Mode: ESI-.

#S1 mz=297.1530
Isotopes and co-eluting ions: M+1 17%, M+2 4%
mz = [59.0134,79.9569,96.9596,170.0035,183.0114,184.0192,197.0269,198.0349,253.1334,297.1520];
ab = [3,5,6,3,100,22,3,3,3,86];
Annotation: C16H25O3S-; most likely C16H26O3S as [M-H]-. No structure assigned. Likely class: Benzene and substituted derivatives. (p = 0.99). Retention 2.3 min. CE 35.
Possible structures for C16H26O3S [M-H]- (probability): 4-decan-3-ylbenzenesulfonic acid, CCCCCCCC(CC)c1ccc(S(=O)(=O)O)cc1, p=0.12; 4-decan-2-ylbenzenesulfonic acid, CCCCCCCCC(C)c1ccc(S(=O)(=O)O)cc1, p=0.07; 4-decylbenzenesulfonic acid, CCCCCCCCCCc1ccc(S(=O)(=O)O)cc1, p=0.05; 4-decan-5-ylbenzenesulfonic acid, CCCCCC(CCCC)c1ccc(S(=O)(=O)O)cc1, p=0.04; C10-LAS, CCCCCCC(CCC)c1ccc(S(=O)(=O)O)cc1, p=0.04; none of these, p=0.68
Peaks: 183.0114: C8H7O3S-; 184.0192: C8H8O3S-•; 297.1520: C16H25O3S- (precursor)

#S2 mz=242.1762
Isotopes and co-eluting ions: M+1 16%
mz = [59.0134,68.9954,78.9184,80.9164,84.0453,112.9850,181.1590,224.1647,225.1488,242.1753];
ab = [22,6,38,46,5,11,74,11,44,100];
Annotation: C13H24NO3-; most likely C13H25NO3 as [M-H]-. No structure assigned. (p = 0.97). Retention 2.3 min. CE 35.
Possible structures for C13H25NO3 [M-H]- (probability): 13-amino-13-oxotridecanoic acid, NC(=O)CCCCCCCCCCCC(=O)O (in silico), p=0.15; 3-(2-amino-2-oxoethyl)-6-methyl-5-propan-2-ylheptanoic acid, CC(C)C(CC(CC(N)=O)CC(=O)O)C(C)C, p=0.04; none of these, p=0.81
Peaks: 59.0134: C2H3O2-; 84.0453: C4H6NO-; 181.1590: C12H21O- loss of CH3NO2; 224.1647: C13H22NO2- loss of H2O; 225.1488: C13H21O3- loss of NH3; 242.1753: C13H24NO3- (precursor)

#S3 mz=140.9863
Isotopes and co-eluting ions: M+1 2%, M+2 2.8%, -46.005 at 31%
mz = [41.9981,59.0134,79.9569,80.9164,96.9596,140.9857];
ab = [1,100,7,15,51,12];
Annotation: Composition C2H5O5S-; not identified further. (p = 0.99). Retention 2.4 min. CE 35.
Peaks: 59.0134: C2H3O2- loss of H2O3S; 96.9596: HO4S- loss of C2H4O; 140.9857: C2H5O5S- (precursor)

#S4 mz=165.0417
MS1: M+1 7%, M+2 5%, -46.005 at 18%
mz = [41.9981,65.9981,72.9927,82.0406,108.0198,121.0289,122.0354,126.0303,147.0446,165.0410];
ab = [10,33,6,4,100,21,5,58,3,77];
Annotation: [M-H]-, C6H6N4O2, c1(=O)[nH]c2nc[nH]c2c(=O)n1C, 1-Methylxanthine [level 2]. Retention 2.4 min. CE 35.
Peaks: 41.9981: CNO- cyanate; 65.9981: C3NO- loss of C3H5N3O; 82.0406: C3H4N3- loss of C3HNO2; 108.0198: C4H2N3O- loss of C2H3NO; 126.0303: C4H4N3O2- loss of C2HN; 165.0410: C6H5N4O2- (precursor)

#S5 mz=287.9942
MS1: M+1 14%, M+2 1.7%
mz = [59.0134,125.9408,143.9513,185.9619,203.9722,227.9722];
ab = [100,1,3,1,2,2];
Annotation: Not annotated. Retention 2.0 min. CE 35.

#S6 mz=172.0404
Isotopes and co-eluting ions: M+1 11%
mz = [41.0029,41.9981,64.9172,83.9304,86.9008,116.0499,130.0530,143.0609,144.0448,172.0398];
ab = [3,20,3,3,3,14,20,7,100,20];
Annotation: C10H6NO2-; most likely C10H7NO2 as [M-H]-. No structure assigned. (p = 1.00). Retention 2.1 min. CE 35.
Possible structures for C10H7NO2 [M-H]- (probability): N-Phenylmaleimide, O=C1C=CC(=O)N1c1ccccc1, p=0.11; 2-(2-oxo-1H-indol-3-ylidene)acetaldehyde, O=CC=C1C(=O)Nc2ccccc21, p=0.04; 2-oxo-1H-quinoline-4-carbaldehyde, O=Cc1cc(=O)[nH]c2ccccc12, p=0.03; O=Cc1cc2ccccc2[nH]c1=O, p=0.03; none of these, p=0.79
Peaks: 41.9981: CNO-; 116.0499: C8H6N- loss of C2O2; 144.0448: C9H6NO- loss of CO; 172.0398: C10H6NO2- (precursor)

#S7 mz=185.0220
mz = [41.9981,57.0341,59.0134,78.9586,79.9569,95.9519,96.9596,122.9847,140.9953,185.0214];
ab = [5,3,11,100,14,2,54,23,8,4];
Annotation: C4H10O6P-; most likely C4H11O6P as [M-H]-. No structure assigned. (p = 0.98). Retention 2.3 min. CE 35.
Possible structures for C4H11O6P [M-H]- (probability): bis(2-hydroxyethyl) hydrogen phosphate, O=P(O)(OCCO)OCCO, p=0.43; none of these, p=0.57
Peaks: 59.0134: C2H3O2-; 78.9586: O3P-; 122.9847: C2H4O4P- loss of C2H6O2; 140.9953: C2H6O5P- loss of C2H4O; 185.0214: C4H10O6P- (precursor)

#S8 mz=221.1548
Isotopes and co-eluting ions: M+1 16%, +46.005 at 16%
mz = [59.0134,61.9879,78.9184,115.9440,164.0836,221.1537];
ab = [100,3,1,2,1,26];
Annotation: Composition C14H21O2-; not identified further. (p = 0.96). Retention 2.2 min. CE 35.
Peaks: 59.0134: C2H3O2-; 221.1537: C14H21O2- (precursor)

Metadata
Source: Homo sapiens
MS platform: Thermo Orbitrap Fusion Lumos Tribrid
Sample: treatment: CD19 CAR T cell therapy; time: day 28 after CAR T infusion; material: bone marrow serum; clinical group: leukemia, short-term responder to CD19 CAR T therapy; method: HILIC negative; sample source: Bone marrow serum
Study: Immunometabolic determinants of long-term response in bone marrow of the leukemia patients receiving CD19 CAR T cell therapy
